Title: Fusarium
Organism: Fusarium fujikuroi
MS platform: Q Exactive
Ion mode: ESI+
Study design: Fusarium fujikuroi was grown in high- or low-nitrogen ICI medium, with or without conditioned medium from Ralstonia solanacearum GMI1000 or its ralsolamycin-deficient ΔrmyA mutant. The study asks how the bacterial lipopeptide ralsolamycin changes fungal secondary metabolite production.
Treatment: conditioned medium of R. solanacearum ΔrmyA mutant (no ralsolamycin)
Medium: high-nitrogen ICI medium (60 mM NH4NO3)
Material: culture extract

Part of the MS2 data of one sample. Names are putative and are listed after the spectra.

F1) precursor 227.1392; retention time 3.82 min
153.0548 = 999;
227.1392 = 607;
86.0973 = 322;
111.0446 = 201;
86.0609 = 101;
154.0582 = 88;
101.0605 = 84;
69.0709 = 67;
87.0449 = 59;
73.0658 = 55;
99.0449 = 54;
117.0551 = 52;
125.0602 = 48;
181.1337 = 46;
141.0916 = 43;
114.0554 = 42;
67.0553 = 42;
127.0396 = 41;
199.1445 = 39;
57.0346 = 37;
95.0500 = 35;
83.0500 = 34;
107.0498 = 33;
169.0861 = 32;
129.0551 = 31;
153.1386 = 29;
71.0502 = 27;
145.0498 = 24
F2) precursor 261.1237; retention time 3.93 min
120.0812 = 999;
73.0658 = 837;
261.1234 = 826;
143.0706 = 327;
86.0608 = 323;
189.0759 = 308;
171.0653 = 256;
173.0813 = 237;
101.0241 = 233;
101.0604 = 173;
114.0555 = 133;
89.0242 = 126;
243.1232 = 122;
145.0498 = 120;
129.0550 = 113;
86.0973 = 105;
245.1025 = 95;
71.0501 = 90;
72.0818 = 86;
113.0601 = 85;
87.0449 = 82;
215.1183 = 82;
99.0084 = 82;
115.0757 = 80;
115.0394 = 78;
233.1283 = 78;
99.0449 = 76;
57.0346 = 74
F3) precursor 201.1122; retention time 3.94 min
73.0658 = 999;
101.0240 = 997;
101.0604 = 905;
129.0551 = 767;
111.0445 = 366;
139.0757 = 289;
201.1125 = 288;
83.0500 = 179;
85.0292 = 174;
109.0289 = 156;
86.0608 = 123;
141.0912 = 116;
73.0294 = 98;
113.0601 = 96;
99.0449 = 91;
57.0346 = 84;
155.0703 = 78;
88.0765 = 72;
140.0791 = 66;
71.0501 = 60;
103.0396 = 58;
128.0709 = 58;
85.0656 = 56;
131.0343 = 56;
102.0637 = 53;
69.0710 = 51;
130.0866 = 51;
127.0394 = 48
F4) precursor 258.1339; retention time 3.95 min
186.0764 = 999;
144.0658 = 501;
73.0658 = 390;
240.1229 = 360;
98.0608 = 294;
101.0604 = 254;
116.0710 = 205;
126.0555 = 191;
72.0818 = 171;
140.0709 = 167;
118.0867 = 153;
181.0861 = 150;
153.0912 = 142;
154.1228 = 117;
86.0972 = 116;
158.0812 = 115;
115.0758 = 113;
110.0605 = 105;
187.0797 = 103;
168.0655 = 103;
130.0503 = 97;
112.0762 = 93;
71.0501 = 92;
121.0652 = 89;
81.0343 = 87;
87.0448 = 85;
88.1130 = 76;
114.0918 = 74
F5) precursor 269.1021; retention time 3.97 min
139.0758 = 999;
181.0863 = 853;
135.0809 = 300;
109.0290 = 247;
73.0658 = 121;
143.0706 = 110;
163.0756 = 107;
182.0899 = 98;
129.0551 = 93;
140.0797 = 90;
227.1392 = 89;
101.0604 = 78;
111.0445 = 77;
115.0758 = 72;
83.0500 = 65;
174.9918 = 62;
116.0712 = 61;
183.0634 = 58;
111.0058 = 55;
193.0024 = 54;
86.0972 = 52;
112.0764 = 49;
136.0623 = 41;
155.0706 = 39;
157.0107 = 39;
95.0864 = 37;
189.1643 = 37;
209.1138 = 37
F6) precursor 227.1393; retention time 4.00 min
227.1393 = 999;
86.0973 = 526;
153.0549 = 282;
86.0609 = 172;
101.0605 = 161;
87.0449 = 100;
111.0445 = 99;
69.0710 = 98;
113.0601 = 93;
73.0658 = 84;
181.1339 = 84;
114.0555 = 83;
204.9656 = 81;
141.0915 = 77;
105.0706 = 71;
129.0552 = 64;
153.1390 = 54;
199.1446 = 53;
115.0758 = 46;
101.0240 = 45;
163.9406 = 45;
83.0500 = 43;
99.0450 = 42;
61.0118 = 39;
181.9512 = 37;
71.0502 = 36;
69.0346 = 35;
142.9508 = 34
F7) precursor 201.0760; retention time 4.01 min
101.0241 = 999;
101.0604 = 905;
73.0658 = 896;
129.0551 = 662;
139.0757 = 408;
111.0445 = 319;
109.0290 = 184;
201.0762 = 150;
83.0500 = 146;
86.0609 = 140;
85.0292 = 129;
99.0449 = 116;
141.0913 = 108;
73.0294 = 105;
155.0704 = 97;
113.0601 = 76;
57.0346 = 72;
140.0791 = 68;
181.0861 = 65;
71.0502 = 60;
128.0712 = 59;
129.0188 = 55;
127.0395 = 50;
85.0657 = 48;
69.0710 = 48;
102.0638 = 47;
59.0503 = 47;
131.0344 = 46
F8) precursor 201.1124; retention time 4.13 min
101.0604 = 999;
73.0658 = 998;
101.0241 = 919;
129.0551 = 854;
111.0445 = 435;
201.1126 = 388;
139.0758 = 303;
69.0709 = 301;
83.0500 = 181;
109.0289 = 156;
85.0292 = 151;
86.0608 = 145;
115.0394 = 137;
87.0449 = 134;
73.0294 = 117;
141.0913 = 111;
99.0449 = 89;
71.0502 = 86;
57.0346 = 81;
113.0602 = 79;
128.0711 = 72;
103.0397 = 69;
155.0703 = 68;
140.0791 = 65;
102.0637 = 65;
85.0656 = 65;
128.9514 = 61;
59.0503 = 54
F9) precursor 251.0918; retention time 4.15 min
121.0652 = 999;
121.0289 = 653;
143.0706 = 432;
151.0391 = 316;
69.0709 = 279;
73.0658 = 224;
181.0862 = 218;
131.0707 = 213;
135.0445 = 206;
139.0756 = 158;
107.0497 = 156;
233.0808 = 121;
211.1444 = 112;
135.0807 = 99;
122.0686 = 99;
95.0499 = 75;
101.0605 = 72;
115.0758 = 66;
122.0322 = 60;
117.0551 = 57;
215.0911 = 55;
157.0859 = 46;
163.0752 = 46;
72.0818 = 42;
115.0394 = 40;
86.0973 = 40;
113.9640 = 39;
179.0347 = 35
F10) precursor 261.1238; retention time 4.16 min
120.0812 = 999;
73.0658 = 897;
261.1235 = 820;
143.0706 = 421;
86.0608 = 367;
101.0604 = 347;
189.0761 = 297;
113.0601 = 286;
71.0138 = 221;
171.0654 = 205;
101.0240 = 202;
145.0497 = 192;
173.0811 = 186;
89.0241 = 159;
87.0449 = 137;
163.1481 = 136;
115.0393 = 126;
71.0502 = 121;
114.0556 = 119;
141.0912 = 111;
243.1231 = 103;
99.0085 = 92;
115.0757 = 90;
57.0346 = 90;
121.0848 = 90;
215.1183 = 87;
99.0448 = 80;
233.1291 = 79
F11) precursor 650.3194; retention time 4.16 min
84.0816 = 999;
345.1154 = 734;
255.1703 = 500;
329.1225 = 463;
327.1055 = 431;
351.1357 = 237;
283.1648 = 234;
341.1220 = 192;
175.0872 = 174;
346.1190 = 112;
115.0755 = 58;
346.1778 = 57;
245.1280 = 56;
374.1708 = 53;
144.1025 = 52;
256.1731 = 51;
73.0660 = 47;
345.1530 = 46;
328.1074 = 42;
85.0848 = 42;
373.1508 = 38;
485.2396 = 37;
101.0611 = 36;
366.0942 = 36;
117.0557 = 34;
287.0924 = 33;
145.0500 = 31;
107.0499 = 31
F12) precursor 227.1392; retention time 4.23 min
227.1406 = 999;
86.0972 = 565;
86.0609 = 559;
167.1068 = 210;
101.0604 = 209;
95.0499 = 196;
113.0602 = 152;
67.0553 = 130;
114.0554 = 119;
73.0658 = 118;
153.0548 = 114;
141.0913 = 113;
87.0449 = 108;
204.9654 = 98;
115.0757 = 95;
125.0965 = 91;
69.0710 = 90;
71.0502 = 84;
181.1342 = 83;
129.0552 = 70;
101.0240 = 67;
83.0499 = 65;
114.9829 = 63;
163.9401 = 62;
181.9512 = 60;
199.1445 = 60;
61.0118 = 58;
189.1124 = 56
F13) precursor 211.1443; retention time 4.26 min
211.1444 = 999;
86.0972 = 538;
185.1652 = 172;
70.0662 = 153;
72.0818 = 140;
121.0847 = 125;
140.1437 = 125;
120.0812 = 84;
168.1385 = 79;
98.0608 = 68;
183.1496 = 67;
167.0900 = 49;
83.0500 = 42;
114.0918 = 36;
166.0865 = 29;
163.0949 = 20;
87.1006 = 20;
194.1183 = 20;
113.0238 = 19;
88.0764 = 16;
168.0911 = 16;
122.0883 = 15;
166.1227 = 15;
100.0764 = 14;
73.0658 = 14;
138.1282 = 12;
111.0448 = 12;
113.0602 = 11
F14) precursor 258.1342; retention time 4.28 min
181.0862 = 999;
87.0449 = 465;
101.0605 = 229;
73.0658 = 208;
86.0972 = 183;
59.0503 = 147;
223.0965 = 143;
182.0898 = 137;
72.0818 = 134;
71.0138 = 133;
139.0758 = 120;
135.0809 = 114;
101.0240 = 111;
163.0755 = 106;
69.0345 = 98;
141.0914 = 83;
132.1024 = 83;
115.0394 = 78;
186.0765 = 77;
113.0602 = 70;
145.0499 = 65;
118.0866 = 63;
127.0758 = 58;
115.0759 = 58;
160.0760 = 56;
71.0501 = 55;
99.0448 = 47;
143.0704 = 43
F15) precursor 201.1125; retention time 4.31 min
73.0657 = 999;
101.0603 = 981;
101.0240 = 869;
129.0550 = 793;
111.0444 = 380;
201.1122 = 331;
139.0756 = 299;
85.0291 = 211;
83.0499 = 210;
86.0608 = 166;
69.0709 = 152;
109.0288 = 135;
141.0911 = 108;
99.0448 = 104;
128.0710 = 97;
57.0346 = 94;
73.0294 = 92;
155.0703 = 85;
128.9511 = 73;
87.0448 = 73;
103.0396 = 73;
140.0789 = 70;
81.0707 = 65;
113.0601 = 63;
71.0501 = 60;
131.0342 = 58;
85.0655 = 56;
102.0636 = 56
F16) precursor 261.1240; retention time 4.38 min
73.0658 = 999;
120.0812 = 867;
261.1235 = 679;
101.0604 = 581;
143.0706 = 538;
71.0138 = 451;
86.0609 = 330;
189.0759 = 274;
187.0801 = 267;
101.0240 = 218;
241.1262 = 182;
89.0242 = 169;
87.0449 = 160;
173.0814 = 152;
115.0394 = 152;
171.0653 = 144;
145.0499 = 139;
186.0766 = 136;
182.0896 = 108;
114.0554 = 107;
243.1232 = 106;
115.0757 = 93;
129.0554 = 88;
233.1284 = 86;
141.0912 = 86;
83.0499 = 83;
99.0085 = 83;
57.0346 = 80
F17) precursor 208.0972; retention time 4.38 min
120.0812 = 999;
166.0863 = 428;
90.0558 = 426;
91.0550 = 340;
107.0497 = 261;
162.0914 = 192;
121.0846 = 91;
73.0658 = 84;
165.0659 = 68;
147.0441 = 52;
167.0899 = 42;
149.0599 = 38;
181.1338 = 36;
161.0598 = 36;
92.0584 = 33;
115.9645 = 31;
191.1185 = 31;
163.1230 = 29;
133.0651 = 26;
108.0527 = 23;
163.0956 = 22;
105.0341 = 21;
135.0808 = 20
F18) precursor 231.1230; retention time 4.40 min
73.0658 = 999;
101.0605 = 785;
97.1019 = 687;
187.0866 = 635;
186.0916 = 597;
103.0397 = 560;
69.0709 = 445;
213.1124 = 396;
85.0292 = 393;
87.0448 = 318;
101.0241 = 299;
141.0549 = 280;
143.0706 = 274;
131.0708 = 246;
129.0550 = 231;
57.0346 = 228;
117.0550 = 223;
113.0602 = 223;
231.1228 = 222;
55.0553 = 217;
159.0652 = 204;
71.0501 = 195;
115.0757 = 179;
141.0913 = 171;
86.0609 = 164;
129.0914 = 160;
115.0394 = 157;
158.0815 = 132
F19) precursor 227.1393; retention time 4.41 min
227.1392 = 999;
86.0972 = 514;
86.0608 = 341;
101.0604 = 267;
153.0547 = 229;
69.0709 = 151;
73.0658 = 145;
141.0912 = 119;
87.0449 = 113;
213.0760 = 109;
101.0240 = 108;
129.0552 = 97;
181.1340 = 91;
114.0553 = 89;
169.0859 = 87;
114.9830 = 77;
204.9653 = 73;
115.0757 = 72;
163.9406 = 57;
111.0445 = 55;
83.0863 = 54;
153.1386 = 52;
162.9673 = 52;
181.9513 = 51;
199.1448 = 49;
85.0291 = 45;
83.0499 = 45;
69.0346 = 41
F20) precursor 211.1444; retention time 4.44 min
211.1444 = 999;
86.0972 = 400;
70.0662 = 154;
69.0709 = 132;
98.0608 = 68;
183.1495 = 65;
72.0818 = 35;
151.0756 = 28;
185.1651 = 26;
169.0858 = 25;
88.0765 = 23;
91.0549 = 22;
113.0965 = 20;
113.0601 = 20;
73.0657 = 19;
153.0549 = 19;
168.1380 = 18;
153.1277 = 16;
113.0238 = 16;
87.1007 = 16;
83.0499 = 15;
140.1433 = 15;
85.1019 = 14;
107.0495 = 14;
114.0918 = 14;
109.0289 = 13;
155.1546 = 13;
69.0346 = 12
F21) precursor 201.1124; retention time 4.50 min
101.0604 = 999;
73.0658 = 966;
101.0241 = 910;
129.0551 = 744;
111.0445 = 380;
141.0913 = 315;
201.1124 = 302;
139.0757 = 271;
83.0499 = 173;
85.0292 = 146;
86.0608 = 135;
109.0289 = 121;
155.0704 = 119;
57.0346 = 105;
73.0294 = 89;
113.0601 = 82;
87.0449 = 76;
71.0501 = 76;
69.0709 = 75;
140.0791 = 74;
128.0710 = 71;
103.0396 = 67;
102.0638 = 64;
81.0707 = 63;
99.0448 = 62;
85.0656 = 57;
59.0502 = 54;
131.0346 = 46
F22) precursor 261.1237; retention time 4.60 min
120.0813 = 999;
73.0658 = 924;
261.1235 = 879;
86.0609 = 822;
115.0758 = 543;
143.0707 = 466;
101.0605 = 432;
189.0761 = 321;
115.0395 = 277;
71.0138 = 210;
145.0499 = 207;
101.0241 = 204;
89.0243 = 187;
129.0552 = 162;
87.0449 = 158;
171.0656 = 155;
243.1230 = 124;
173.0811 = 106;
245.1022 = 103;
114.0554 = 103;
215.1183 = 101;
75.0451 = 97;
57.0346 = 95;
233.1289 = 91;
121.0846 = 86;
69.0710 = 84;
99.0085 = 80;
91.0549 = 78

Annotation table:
F1 (227.1392): Assigned ions: 153.0548 C8H9O3+, 111.0446 C6H7O2+, 86.0973 C5H12N+, 86.0609 C4H8NO+. C11H19N2O3+; most likely C11H18N2O3 as [M+H]+. No structure assigned.
Chance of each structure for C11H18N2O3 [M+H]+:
CCC(C)C1NC(=O)C2C(O)CCN2C1=O, p=0.06
CCC(C)C1NC(=O)C2CC(O)CN2C1=O, p=0.05
CCC(C)C1NC(=O)C2CCC(O)N2C1=O, p=0.03
something else, p=0.86
F2 (261.1237): C14H17N2O3+; most likely C14H16N2O3 as [M+H]+. No structure assigned. Class: Carboxylic acids and derivatives.
Chance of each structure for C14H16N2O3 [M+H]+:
cyclo(Phe-4-Hyp), O=C1C(Cc2ccccc2)N=C(O)C2CC(O)CN12, p=0.13
cyclo(-L-Phe-D-6-Hyp), O=C1C(Cc2ccccc2)N=C(O)C2(O)CCCN12, p=0.13
something else, p=0.74
F3 (201.1122): Composition C10H17O4+; not identified further.
F4 (258.1339): Best ion formula, uncertain: C12H20NO5+.
F5 (269.1021): Best ion formula, uncertain: C13H17O6+.
F6 (227.1393): Peaks explained: 153.0549 C8H9O3+, 101.0605 C5H9O2+, 86.0973 C5H12N+, 86.0609 C4H8NO+. C11H19N2O3+; most likely C11H18N2O3 as [M+H]+. No structure assigned.
Chance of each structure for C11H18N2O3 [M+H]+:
CCC(C)C1NC(=O)C2C(O)CCN2C1=O, p=0.06
CCC(C)C1NC(=O)C2CC(O)CN2C1=O, p=0.05
CCC(C)C1NC(=O)C2CCC(O)N2C1=O, p=0.03
something else, p=0.86
F7 (201.0760): Best ion formula, uncertain: C9H13O5+.
F8 (201.1124): Composition C10H17O4+; not identified further.
F9 (251.0918): Peaks explained: 181.0862 C10H13O3+, 151.0391 C8H7O3+, 121.0652 C8H9O+, 121.0289 C7H5O2+, 73.0658 C4H9O+, 69.0709 C5H9+. Best ion formula, uncertain: C13H15O5+.
F10 (261.1238): Peaks explained: 120.0812 C8H10N+, 113.0601 C6H9O2+, 101.0604 C5H9O2+, 86.0608 C4H8NO+, 73.0658 C4H9O+, 71.0138 C3H3O2+. C14H17N2O3+; most likely C14H16N2O3 as [M+H]+. No structure assigned. Class: Carboxylic acids and derivatives.
Chance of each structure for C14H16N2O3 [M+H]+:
cyclo(Phe-4-Hyp), O=C1C(Cc2ccccc2)N=C(O)C2CC(O)CN12, p=0.13
cyclo(-L-Phe-D-6-Hyp), O=C1C(Cc2ccccc2)N=C(O)C2(O)CCCN12, p=0.13
something else, p=0.74
F11 (650.3194): Not annotated.
F12 (227.1392): Fragment formulas: 167.1068 C10H15O2+, 101.0604 C5H9O2+, 86.0972 C5H12N+, 86.0609 C4H8NO+. C11H19N2O3+; most likely C11H18N2O3 as [M+H]+. No structure assigned.
F13 (211.1443): Fragments: 168.1385 C10H18NO+, 140.1437 C9H18N+, 120.0812 C8H10N+, 86.0972 C5H12N+, 72.0818 C4H10N+, 70.0662 C4H8N+. C11H19N2O2+; most likely C11H18N2O2 as [M+H]+. No structure assigned.
Chance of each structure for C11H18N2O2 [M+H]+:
Cyclo(proline-leucine), CC(C)CC1NC(=O)C2CCCN2C1=O, p=0.45
something else, p=0.55
F14 (258.1342): Main product ions: 181.0862 C10H13O3+, 101.0605 C5H9O2+, 87.0449 C4H7O2+. C12H20NO5+; most likely C12H16O5 as [M+NH4]+. No structure assigned.
F15 (201.1125): Composition C10H17O4+; not identified further.
F16 (261.1240): Assigned ions: 120.0812 C8H10N+, 73.0658 C4H9O+. C14H17N2O3+; most likely C14H16N2O3 as [M+H]+. No structure assigned.
Chance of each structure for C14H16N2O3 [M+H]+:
cyclo(Phe-4-Hyp), O=C1C(Cc2ccccc2)N=C(O)C2CC(O)CN12, p=0.13
cyclo(-L-Phe-D-6-Hyp), O=C1C(Cc2ccccc2)N=C(O)C2(O)CCCN12, p=0.13
something else, p=0.74
F17 (208.0972): Best ion formula, uncertain: C11H14NO3+.
Chance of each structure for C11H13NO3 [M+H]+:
phenylacetylalanine, CC(NC(=O)Cc1ccccc1)C(=O)O, p=0.10
something else, p=0.90
F18 (231.1230): Assigned ions: 101.0605 C5H9O2+, 97.1019 C7H13+, 73.0658 C4H9O+. C11H19O5+ fits the precursor and fragments; [M+H]+ of C11H18O5. Structure not assigned.
F19 (227.1393): Fragment formulas: 86.0972 C5H12N+, 86.0608 C4H8NO+. C11H19N2O3+; most likely C11H18N2O3 as [M+H]+. No structure assigned.
Chance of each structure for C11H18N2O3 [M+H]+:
CCC(C)C1NC(=O)C2C(O)CCN2C1=O, p=0.06
CCC(C)C1NC(=O)C2CC(O)CN2C1=O, p=0.05
CCC(C)C1NC(=O)C2CCC(O)N2C1=O, p=0.03
something else, p=0.86
F20 (211.1444): Main product ions: 86.0972 C5H12N+, 70.0662 C4H8N+. C11H19N2O2+; most likely C11H18N2O2 as [M+H]+. No structure assigned.
Chance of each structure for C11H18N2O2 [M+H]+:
Cyclo(proline-leucine), CC(C)CC1NC(=O)C2CCCN2C1=O, p=0.45
something else, p=0.55
F21 (201.1124): Composition C10H17O4+; not identified further.
F22 (261.1237): Fragment formulas: 120.0813 C8H10N+, 115.0758 C6H11O2+, 115.0395 C5H7O3+, 101.0605 C5H9O2+, 86.0609 C4H8NO+, 73.0658 C4H9O+. Composition C14H17N2O3+; not identified further. Class: Carboxylic acids and derivatives.
